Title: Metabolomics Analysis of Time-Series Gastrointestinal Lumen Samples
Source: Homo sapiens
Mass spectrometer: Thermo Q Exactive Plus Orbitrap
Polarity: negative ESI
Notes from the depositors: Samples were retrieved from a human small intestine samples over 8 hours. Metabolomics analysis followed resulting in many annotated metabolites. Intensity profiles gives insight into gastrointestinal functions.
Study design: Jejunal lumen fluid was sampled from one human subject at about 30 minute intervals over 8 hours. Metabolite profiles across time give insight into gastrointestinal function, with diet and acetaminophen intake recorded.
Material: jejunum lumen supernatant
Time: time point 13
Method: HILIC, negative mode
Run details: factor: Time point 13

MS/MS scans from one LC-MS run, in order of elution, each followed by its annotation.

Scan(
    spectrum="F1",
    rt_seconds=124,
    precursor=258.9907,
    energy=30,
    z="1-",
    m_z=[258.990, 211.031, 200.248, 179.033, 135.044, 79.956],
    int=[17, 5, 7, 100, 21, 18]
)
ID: Ion C9H7O7S-, likely [M-H]- of C9H8O7S; structure open.
Peak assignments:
- 135.044 = C8H7O2-
- 179.033 = C9H7O4- (loss of SO3)
- 258.990 = precursor

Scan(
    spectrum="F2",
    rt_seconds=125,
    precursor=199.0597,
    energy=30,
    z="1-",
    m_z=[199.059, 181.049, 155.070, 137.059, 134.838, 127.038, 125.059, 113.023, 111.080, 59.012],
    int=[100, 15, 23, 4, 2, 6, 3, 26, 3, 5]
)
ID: Composition C9H11O5-; not identified further.
Peak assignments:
- 59.012 = C2H3O2-
- 111.080 = C7H11O- (loss of C2O4)
- 113.023 = C5H5O3- (loss of C4H6O2)
- 125.059 = C7H9O2- (loss of C2H2O3)
- 127.038 = C6H7O3- (loss of C3H4O2)
- 137.059 = C8H9O2- (loss of CH2O3)
- 155.070 = C8H11O3- (loss of CO2)
- 181.049 = C9H9O4- (loss of H2O)
- 199.059 = precursor

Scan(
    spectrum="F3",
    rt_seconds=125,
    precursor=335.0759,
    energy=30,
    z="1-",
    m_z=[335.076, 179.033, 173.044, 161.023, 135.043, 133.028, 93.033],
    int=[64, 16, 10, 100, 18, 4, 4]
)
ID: Ion C16H15O8-, likely [M-H]- of C16H16O8; structure open. Class: Cinnamic acids and derivatives.
Peak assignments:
- 93.033 = C6H5O-
- 135.043 = C8H7O2-
- 161.023 = C9H5O3-
- 173.044 = C7H9O5-
- 179.033 = C9H7O4-
- 335.076 = precursor
Ranked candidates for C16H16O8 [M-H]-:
- 3-Caffeoylquinic acid lactone, O=C(C=Cc1ccc(O)c(O)c1)OC1CC2(O)CC(OC2=O)C1O (0.10)
- 4-Caffeoyl-1,5-quinide, O=C(C=Cc1ccc(O)c(O)c1)OC1C(O)CC2(O)CC1OC2=O (0.09)
- 4-o-caffeoylshikimic acid, O=C(C=Cc1ccc(O)c(O)c1)OC1C(O)C=C(C(=O)O)CC1O (0.04)
- Dactylifric acid, O=C(C=Cc1ccc(O)c(O)c1)OC1C=C(C(=O)O)CC(O)C1O (0.04)
- O=C(C=Cc1ccc(O)c(O)c1)OC1CC2(O)CC(O)C1OC2=O (0.03)
- not listed (0.70)

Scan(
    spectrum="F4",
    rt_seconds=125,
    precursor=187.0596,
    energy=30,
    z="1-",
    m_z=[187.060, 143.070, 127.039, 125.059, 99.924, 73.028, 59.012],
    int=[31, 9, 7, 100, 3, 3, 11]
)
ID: Ion C8H11O5-, likely [M-H]- of C8H12O5; structure open.
Peak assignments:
- 59.012 = C2H3O2-
- 125.059 = C7H9O2- (loss of CH2O3)
- 127.039 = C6H7O3- (loss of C2H4O2)
- 143.070 = C7H11O3- (loss of CO2)
- 187.060 = precursor

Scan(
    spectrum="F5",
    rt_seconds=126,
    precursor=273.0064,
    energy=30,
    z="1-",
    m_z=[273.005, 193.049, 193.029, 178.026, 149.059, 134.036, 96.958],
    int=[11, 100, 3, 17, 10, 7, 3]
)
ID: Ion C10H9O7S-, likely [M-H]- of C10H10O7S; structure open. Class: Cinnamic acids and derivatives.
Peak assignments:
- 149.059 = C9H9O2-
- 193.049 = C10H9O4- (loss of SO3)
- 273.005 = precursor
Ranked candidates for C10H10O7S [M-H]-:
- ferulic acid 4-sulfate, COc1cc(C=CC(=O)O)ccc1OS(=O)(=O)O (0.48)
- Isoferulic acid 3-sulfate, COc1ccc(C=CC(=O)O)cc1OS(=O)(=O)O (0.09)
- not listed (0.43)

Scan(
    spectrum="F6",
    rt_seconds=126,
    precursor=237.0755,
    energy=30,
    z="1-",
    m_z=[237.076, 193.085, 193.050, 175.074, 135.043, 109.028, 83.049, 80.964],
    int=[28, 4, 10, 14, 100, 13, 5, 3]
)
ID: Ion C12H13O5-, likely [M-H]- of C12H14O5; structure open.
Peak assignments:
- 83.049 = C5H7O-
- 109.028 = C6H5O2-
- 135.043 = C8H7O2-
- 175.074 = C11H11O2- (loss of CH2O3)
- 193.050 = C10H9O4- (loss of C2H4O)
- 237.076 = precursor

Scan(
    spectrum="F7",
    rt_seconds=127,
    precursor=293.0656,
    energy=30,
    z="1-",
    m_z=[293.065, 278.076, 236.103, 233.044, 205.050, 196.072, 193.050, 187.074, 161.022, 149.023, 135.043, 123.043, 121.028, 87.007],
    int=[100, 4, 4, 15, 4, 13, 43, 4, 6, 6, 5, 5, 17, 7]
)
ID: Composition C14H13O7-; not identified further.
Peak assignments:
- 87.007 = C3H3O3-
- 121.028 = C7H5O2-
- 123.043 = C7H7O2-
- 135.043 = C8H7O2-
- 149.023 = C8H5O3-
- 161.022 = C9H5O3-
- 187.074 = C12H11O2-
- 193.050 = C10H9O4-
- 205.050 = C11H9O4- (loss of C3H4O3)
- 233.044 = C12H9O5- (loss of C2H4O2)
- 293.065 = precursor

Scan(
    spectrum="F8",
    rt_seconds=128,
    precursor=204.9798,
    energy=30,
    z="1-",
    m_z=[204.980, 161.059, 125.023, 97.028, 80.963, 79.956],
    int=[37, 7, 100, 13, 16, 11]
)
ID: Ion C6H5O6S-, likely [M-H]- of C6H6O6S; structure open. Class: Organic sulfuric acids and derivatives.
Peak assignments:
- 80.963 = HO3S-
- 97.028 = C5H5O2-
- 125.023 = C6H5O3- (loss of SO3)
- 204.980 = precursor
Ranked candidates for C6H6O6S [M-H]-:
- Pyrogallol-2-O-sulfate, O=S(=O)(O)Oc1c(O)cccc1O (0.06)
- 4-hydroxycatechol sulfate, O=S(=O)(O)Oc1cc(O)ccc1O (0.06)
- Pyrogallol-1-O-sulphate, O=S(=O)(O)Oc1cccc(O)c1O (0.04)
- (3,4-dihydroxyphenyl) hydrogen sulfate, O=S(=O)(O)Oc1ccc(O)c(O)c1 (in silico) (0.04)
- not listed (0.80)

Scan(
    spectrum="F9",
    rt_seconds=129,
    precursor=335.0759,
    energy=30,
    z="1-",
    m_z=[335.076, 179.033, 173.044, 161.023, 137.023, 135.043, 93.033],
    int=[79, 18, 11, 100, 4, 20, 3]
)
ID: Best ion formula, uncertain: C16H15O8-. Class: Cinnamic acids and derivatives.
Peak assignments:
- 135.043 = C8H7O2-
- 161.023 = C9H5O3-
- 173.044 = C7H9O5-
- 179.033 = C9H7O4-
- 335.076 = precursor

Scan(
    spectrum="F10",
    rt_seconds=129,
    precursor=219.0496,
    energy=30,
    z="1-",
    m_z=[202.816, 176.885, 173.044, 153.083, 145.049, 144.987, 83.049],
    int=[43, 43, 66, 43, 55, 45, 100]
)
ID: Composition C8H11O7-; not identified further.
Peak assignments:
- 83.049 = C5H7O-
- 145.049 = C6H9O4- (loss of C2H2O3)
- 173.044 = C7H9O5- (loss of CH2O2)

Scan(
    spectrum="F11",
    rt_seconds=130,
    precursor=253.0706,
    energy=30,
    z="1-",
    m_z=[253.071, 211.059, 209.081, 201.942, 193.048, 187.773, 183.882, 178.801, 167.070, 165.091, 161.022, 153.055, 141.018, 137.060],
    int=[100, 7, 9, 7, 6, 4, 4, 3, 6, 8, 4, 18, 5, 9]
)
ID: Composition C12H13O6-; not identified further.
Peak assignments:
- 137.060 = C8H9O2-
- 141.018 = C6H5O4-
- 153.055 = C8H9O3-
- 161.022 = C9H5O3- (loss of C3H8O3)
- 165.091 = C10H13O2- (loss of C2O4)
- 167.070 = C9H11O3- (loss of C3H2O3)
- 193.048 = C10H9O4- (loss of C2H4O2)
- 209.081 = C11H13O4- (loss of CO2)
- 211.059 = C10H11O5- (loss of C2H2O)
- 253.071 = precursor

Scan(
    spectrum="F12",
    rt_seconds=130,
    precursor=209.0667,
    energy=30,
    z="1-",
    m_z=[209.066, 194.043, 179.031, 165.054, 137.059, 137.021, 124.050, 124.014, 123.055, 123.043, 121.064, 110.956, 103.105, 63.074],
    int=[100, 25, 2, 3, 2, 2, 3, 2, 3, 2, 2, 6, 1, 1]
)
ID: Composition C8H9N4O3-; not identified further. Class: Imidazopyrimidines.
Peak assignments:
- 123.055 = C6H7N2O- (loss of C2H2N2O2)
- 124.014 = C4H2N3O2- (loss of C4H7NO)
- 124.050 = C5H6N3O- (loss of C3H3NO2)
- 209.066 = precursor

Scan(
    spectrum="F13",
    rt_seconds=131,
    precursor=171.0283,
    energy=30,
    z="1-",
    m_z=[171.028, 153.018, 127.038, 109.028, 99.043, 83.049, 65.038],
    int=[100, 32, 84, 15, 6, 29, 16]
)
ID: Ion C7H7O5-, likely [M-H]- of C7H8O5; structure open.
Peak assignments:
- 65.038 = C5H5-
- 83.049 = C5H7O- (loss of C2O4)
- 99.043 = C5H7O2- (loss of C2O3)
- 109.028 = C6H5O2- (loss of CH2O3)
- 127.038 = C6H7O3- (loss of CO2)
- 153.018 = C7H5O4- (loss of H2O)
- 171.028 = precursor
Ranked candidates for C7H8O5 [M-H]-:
- 3,4,5-trihydroxycyclohexa-1,3-diene-1-carboxylic acid, O=C(O)C1=CC(O)=C(O)C(O)C1 (0.07)
- 3,4-dihydroxy-5-oxocyclohex-3-ene-1-carboxylic acid, O=C1CC(C(=O)O)CC(O)=C1O (0.07)
- 3-dehydroshikimate, O=C(O)C1=CC(=O)C(O)C(O)C1 (0.05)
- not listed (0.81)

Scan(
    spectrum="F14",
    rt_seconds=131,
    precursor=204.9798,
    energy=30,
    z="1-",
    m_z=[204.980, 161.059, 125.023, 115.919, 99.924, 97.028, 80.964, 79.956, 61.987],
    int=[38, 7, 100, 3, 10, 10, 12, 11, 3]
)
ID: Ion C6H5O6S-, likely [M-H]- of C6H6O6S; structure open.
Peak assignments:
- 80.964 = HO3S-
- 97.028 = C5H5O2-
- 125.023 = C6H5O3- (loss of SO3)
- 204.980 = precursor

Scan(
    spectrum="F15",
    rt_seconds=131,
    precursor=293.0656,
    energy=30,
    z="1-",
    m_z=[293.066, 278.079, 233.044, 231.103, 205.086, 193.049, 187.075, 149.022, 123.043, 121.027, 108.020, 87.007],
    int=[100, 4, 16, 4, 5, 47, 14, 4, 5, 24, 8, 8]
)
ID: Composition C14H13O7-; not identified further.
Peak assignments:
- 87.007 = C3H3O3-
- 121.027 = C7H5O2-
- 123.043 = C7H7O2-
- 149.022 = C8H5O3-
- 187.075 = C12H11O2-
- 193.049 = C10H9O4-
- 205.086 = C12H13O3- (loss of C2O4)
- 233.044 = C12H9O5- (loss of C2H4O2)
- 293.066 = precursor

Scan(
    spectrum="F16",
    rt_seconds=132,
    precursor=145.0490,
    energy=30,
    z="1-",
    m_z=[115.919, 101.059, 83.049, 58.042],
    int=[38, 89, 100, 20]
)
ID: Composition C6H9O4-; not identified further. Class: Fatty Acyls.
Peak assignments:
- 83.049 = C5H7O- (loss of CH2O3)
- 101.059 = C5H9O2- (loss of CO2)

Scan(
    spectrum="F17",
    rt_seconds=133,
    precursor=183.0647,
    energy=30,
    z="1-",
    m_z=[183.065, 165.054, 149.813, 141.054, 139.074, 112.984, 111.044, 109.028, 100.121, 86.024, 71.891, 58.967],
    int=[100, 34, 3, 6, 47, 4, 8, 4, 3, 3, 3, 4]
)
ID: Composition C9H11O4-; not identified further.
Peak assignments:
- 109.028 = C6H5O2- (loss of C3H6O2)
- 111.044 = C6H7O2- (loss of C3H4O2)
- 139.074 = C8H11O2- (loss of CO2)
- 141.054 = C7H9O3- (loss of C2H2O)
- 165.054 = C9H9O3- (loss of H2O)
- 183.065 = precursor

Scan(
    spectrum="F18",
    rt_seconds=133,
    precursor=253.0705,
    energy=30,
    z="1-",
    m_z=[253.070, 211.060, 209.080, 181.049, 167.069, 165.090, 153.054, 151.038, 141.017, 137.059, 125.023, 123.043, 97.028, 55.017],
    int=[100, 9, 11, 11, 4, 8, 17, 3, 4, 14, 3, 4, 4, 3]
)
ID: Composition C12H13O6-; not identified further.
Peak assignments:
- 55.017 = C3H3O-
- 97.028 = C5H5O2-
- 123.043 = C7H7O2-
- 125.023 = C6H5O3-
- 137.059 = C8H9O2-
- 141.017 = C6H5O4-
- 151.038 = C8H7O3-
- 153.054 = C8H9O3-
- 165.090 = C10H13O2- (loss of C2O4)
- 167.069 = C9H11O3- (loss of C3H2O3)
- 181.049 = C9H9O4- (loss of C3H4O2)
- 209.080 = C11H13O4- (loss of CO2)
- 211.060 = C10H11O5- (loss of C2H2O)
- 253.070 = precursor

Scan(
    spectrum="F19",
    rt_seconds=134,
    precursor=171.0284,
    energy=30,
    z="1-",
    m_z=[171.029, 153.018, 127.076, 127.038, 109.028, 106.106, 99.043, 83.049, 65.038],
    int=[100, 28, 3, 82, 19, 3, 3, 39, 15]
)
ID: Ion C7H7O5-, likely [M-H]- of C7H8O5; structure open.
Peak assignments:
- 65.038 = C5H5-
- 83.049 = C5H7O- (loss of C2O4)
- 109.028 = C6H5O2- (loss of CH2O3)
- 127.038 = C6H7O3- (loss of CO2)
- 153.018 = C7H5O4- (loss of H2O)
- 171.029 = precursor
Ranked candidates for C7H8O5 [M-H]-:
- 3,4,5-trihydroxycyclohexa-1,3-diene-1-carboxylic acid, O=C(O)C1=CC(O)=C(O)C(O)C1 (0.07)
- 3,4-dihydroxy-5-oxocyclohex-3-ene-1-carboxylic acid, O=C1CC(C(=O)O)CC(O)=C1O (0.07)
- 3-dehydroshikimate, O=C(O)C1=CC(=O)C(O)C(O)C1 (0.05)
- not listed (0.81)

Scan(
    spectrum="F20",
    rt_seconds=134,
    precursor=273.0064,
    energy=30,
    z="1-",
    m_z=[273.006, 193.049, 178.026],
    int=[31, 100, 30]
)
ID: Ion C10H9O7S-, likely [M-H]- of C10H10O7S; structure open. Class: Cinnamic acids and derivatives.
Peak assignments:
- 193.049 = C10H9O4- (loss of SO3)
- 273.006 = precursor
Ranked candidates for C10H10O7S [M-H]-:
- ferulic acid 4-sulfate, COc1cc(C=CC(=O)O)ccc1OS(=O)(=O)O (0.48)
- Isoferulic acid 3-sulfate, COc1ccc(C=CC(=O)O)cc1OS(=O)(=O)O (0.09)
- not listed (0.43)

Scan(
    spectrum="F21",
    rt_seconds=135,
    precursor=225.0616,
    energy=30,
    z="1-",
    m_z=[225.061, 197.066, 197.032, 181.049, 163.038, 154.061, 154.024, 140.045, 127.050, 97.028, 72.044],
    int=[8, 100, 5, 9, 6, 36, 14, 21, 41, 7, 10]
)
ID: Composition C8H9N4O4-; not identified further. Class: Organonitrogen compounds.
Peak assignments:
- 72.044 = C3H6NO-
- 97.028 = C5H5O2-
- 127.050 = C5H7N2O2- (loss of C3H2N2O2)
- 140.045 = C5H6N3O2- (loss of C3H3NO2)
- 154.024 = C5H4N3O3- (loss of C3H5NO)
- 154.061 = C6H8N3O2- (loss of C2HNO2)
- 197.066 = C7H9N4O3- (loss of CO)
- 225.061 = precursor

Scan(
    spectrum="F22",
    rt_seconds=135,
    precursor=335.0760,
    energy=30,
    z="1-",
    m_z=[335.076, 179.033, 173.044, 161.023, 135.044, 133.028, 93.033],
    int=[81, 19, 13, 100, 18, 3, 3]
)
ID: Best ion formula, uncertain: C16H15O8-. Class: Cinnamic acids and derivatives.
Peak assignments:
- 135.044 = C8H7O2-
- 161.023 = C9H5O3-
- 173.044 = C7H9O5-
- 179.033 = C9H7O4-
- 335.076 = precursor

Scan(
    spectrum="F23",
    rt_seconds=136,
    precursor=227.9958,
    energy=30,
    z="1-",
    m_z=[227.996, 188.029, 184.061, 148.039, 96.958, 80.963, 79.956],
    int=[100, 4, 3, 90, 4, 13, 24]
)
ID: Ion C8H6NO5S-, likely [M-H]- of C8H7NO5S; structure open.
Peak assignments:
- 80.963 = HO3S-
- 148.039 = C8H6NO2- (loss of SO3)
- 227.996 = precursor
Ranked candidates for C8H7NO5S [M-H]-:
- (2-oxo-1,3-dihydroindol-5-yl) hydrogen sulfate, O=C1Cc2cc(OS(=O)(=O)O)ccc2N1 (0.24)
- (5-hydroxy-1H-indol-6-yl) hydrogen sulfate, O=S(=O)(O)Oc1cc2[nH]ccc2cc1O (0.06)
- 5,6-dihydroxyindole-1-sulfonic acid, O=S(=O)(O)n1ccc2cc(O)c(O)cc21 (0.05)
- not listed (0.65)

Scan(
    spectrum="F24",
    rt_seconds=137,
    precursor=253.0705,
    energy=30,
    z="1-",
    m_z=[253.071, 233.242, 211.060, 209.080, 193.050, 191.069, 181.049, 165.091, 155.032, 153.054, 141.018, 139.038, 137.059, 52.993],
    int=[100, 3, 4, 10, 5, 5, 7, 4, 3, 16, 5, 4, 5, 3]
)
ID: Composition C12H13O6-; not identified further.
Peak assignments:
- 137.059 = C8H9O2-
- 139.038 = C7H7O3-
- 141.018 = C6H5O4-
- 153.054 = C8H9O3-
- 165.091 = C10H13O2- (loss of C2O4)
- 181.049 = C9H9O4- (loss of C3H4O2)
- 191.069 = C11H11O3- (loss of CH2O3)
- 193.050 = C10H9O4- (loss of C2H4O2)
- 209.080 = C11H13O4- (loss of CO2)
- 211.060 = C10H11O5- (loss of C2H2O)
- 253.071 = precursor

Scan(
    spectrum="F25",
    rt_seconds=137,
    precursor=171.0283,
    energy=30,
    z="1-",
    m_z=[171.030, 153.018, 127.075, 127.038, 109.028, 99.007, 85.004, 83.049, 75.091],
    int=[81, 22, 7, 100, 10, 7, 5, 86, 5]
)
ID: No annotation.

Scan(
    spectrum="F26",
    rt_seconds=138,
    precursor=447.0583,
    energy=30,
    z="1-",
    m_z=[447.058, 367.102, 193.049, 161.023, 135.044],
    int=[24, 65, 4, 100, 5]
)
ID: Ion C17H19O12S-, likely [M-H]- of C17H20O12S; structure open.
Peak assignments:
- 135.044 = C8H7O2-
- 161.023 = C9H5O3-
- 367.102 = C17H19O9- (loss of SO3)
- 447.058 = precursor

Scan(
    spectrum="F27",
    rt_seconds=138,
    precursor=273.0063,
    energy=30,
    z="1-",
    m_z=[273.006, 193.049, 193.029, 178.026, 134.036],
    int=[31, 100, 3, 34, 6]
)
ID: Ion C10H9O7S-, likely [M-H]- of C10H10O7S; structure open. Class: Cinnamic acids and derivatives.
Peak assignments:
- 193.049 = C10H9O4- (loss of SO3)
- 273.006 = precursor
Ranked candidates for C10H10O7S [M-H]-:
- ferulic acid 4-sulfate, COc1cc(C=CC(=O)O)ccc1OS(=O)(=O)O (0.48)
- Isoferulic acid 3-sulfate, COc1ccc(C=CC(=O)O)cc1OS(=O)(=O)O (0.09)
- not listed (0.43)

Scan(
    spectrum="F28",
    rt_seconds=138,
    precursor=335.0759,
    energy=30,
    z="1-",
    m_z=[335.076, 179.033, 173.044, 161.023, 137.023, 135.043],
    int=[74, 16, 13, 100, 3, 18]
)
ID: Best ion formula, uncertain: C16H15O8-. Class: Cinnamic acids and derivatives.
Peak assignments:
- 135.043 = C8H7O2-
- 161.023 = C9H5O3-
- 173.044 = C7H9O5-
- 179.033 = C9H7O4-
- 335.076 = precursor

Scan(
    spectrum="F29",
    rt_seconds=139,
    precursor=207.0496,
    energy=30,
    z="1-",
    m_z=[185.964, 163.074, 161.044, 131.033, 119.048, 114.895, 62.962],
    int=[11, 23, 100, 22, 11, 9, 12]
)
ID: Composition C7H11O7-; not identified further.
Peak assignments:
- 131.033 = C5H7O4- (loss of C2H4O3)
- 161.044 = C6H9O5- (loss of CH2O2)

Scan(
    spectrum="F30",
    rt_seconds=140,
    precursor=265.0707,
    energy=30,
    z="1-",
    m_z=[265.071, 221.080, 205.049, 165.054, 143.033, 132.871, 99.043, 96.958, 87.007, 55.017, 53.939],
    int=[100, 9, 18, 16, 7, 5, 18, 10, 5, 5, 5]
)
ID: Best ion formula, uncertain: C13H13O6-.
Peak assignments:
- 55.017 = C3H3O-
- 87.007 = C3H3O3-
- 99.043 = C5H7O2-
- 143.033 = C6H7O4-
- 165.054 = C9H9O3-
- 205.049 = C11H9O4- (loss of C2H4O2)
- 221.080 = C12H13O4- (loss of CO2)
- 265.071 = precursor

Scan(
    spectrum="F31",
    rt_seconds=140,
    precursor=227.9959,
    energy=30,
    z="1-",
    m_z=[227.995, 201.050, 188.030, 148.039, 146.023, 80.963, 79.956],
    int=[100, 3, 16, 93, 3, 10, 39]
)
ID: Ion C8H6NO5S-, likely [M-H]- of C8H7NO5S; structure open.
Peak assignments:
- 80.963 = HO3S-
- 148.039 = C8H6NO2- (loss of SO3)
- 227.995 = precursor
Ranked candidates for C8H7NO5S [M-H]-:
- (2-oxo-1,3-dihydroindol-5-yl) hydrogen sulfate, O=C1Cc2cc(OS(=O)(=O)O)ccc2N1 (0.24)
- (5-hydroxy-1H-indol-6-yl) hydrogen sulfate, O=S(=O)(O)Oc1cc2[nH]ccc2cc1O (0.06)
- 5,6-dihydroxyindole-1-sulfonic acid, O=S(=O)(O)n1ccc2cc(O)c(O)cc21 (0.05)
- not listed (0.65)

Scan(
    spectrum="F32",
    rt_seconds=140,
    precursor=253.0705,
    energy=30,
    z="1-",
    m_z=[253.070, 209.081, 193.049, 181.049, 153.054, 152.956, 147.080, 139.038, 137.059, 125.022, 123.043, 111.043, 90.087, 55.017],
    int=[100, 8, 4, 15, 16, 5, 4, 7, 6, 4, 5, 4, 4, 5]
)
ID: Composition C12H13O6-; not identified further.
Peak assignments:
- 55.017 = C3H3O-
- 111.043 = C6H7O2-
- 123.043 = C7H7O2-
- 125.022 = C6H5O3-
- 137.059 = C8H9O2-
- 139.038 = C7H7O3-
- 147.080 = C10H11O-
- 153.054 = C8H9O3-
- 181.049 = C9H9O4- (loss of C3H4O2)
- 193.049 = C10H9O4- (loss of C2H4O2)
- 209.081 = C11H13O4- (loss of CO2)
- 253.070 = precursor

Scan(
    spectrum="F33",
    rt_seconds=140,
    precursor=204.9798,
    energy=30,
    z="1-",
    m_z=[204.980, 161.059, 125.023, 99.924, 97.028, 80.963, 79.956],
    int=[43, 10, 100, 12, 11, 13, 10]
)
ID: Ion C6H5O6S-, likely [M-H]- of C6H6O6S; structure open.
Peak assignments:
- 80.963 = HO3S-
- 97.028 = C5H5O2-
- 125.023 = C6H5O3- (loss of SO3)
- 204.980 = precursor
